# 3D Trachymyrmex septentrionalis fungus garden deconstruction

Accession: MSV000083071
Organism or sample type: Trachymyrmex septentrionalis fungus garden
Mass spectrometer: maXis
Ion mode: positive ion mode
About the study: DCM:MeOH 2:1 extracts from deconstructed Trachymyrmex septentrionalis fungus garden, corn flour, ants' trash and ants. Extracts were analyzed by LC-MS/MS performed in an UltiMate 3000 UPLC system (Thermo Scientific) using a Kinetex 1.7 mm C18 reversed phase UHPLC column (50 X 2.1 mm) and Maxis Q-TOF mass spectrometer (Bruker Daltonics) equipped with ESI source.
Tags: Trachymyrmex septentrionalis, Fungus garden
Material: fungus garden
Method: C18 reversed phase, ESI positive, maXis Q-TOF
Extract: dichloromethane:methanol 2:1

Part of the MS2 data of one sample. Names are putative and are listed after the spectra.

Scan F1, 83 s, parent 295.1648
strong (>30%): 136.0770 [C8H10NO+] 119.0492 [C8H7O+]
medium (5-30%): 219.0213 192.0719 175.0898 144.0887 137.0819 111.0594 109.1030 105.0676
Scan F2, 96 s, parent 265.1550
strong (>30%): 120.0818 [C8H10N+]
medium (5-30%): 223.1586 220.0584 188.0628 185.0058 159.1174 [C12H15+] 141.0975 131.0752 121.0863 103.0556 [C8H7+]
Scan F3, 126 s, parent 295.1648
strong (>30%): 136.0762 [C8H10NO+]
medium (5-30%): 259.0903 230.1410 [C11H20NO4+] 224.0184 159.0932 [C10H11N2+] 137.0693 121.0842 119.0511 103.0413 95.0915
Scan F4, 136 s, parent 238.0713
strong (>30%): 192.0655 [C10H10NO3+]
medium (5-30%): 193.0676 164.0352 [C8H6NO3+] 151.0423 123.0441 [C7H7O2+]
weak (<5%): 174.0536 165.0511 163.0394 149.0261 95.0496
Scan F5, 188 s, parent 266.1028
strong (>30%): 220.0979 [C12H14NO3+] 178.0498 [C9H8NO3+] 166.0495 [C8H8NO3+]
medium (5-30%): 221.1017 167.0534 123.0459
weak (<5%): 179.0646 164.0347 [C8H6NO3+] 137.0242 [C7H5O3+] 102.0915
Scan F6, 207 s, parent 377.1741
strong (>30%): 159.0839 [C8H15OS+]
medium (5-30%): 234.1102 232.0987 [C13H14NO3+] 178.0529 161.0822 [C7H13O4+] 160.0880 142.0350 [C2H8NO6+] 122.0302 109.1024 [C8H13+] 105.0039
Scan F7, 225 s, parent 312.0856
strong (>30%): 266.0803 [C16H12NO3+] 165.0177 [C8H5O4+]
medium (5-30%): 267.0819 238.0879 [C15H12NO2+] 220.0761 [C15H10NO+] 202.1094 166.0255 123.1195 120.0826 103.0562
Scan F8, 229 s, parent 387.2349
strong (>30%): 387.2351 [C18H36NaO7+ (precursor)]
medium (5-30%): 369.2250 [C18H34NaO6+] 187.0597
weak (<5%): 370.2329 351.2160 329.2296 [C16H34NaO5+] 295.1487 202.1119 188.0692 173.0768

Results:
F1 (295.1648): Ion C15H23N2O4+, likely [M+H]+ of C15H22N2O4; structure open.
F2 (265.1550): Ion C14H21N2O3+, likely [M+H]+ of C14H20N2O3; structure open.
Chance of each structure for C14H20N2O3 [M+H]+: 2-(butylcarbamoylamino)-3-phenylpropanoic acid, CCCCNC(=O)NC(Cc1ccccc1)C(=O)O: 0.26 | Phenylalanylvaline, CC(C)C(NC(=O)C(N)Cc1ccccc1)C(=O)O: 0.04 | 2-(butan-2-ylcarbamoylamino)-3-phenylpropanoic acid, CCC(C)NC(=O)NC(Cc1ccccc1)C(=O)O: 0.04 | 2-(2-methylpropylcarbamoylamino)-3-phenylpropanoic acid, CC(C)CNC(=O)NC(Cc1ccccc1)C(=O)O: 0.03 | something else: 0.63
F3 (295.1648): Ion C15H23N2O4+, likely [M+H]+ of C15H22N2O4; structure open.
F4 (238.0713): Ion C11H12NO5+, likely [M+H]+ of C11H11NO5; structure open.
Chance of each structure for C11H11NO5 [M+H]+: CC(C(=O)O)N1Cc2c(O)cc(O)cc2C1=O (in silico): 0.19 | something else: 0.81
F5 (266.1028): Ion C13H16NO5+, likely [M+H]+ of C13H15NO5; structure open.
Chance of each structure for C13H15NO5 [M+H]+: CC(C)C(C(=O)O)N1Cc2c(O)cc(O)cc2C1=O (in silico): 0.13 | Meyeroguilline A, O=C(O)CCCCN1Cc2c(O)cc(O)cc2C1=O: 0.05 | CCCC(C(=O)O)N1Cc2c(O)cc(O)cc2C1=O (in silico): 0.04 | something else: 0.78
F6 (377.1741): Ion C16H29N2O6S+, likely [M+H]+ of C16H28N2O6S; structure open.
Chance of each structure for C16H28N2O6S [M+H]+: CCCCCC(=O)CCSCC(NC(=O)CCC(N)C(=O)O)C(=O)O (in silico): 0.19 | something else: 0.81
F7 (312.0856): Ion C17H14NO5+, likely [M+H]+ of C17H13NO5; structure open.
F8 (387.2349): Ion C18H36NaO7+, likely [M+Na]+ of C18H36O7; structure open.
Chance of each structure for C18H36O7 [M+Na]+: [(2R,3R,4R,5S)-2,3,4,5,6-pentahydroxyhexyl] dodecanoate, CCCCCCCCCCCC(=O)OCC(O)C(O)C(O)C(O)CO: 0.30 | CCCCCCCCCCCC(=O)OC(CO)C(O)C(O)C(O)CO: 0.17 | CCCCCCCCCCCC(=O)OC(C(O)CO)C(O)C(O)CO: 0.08 | something else: 0.45
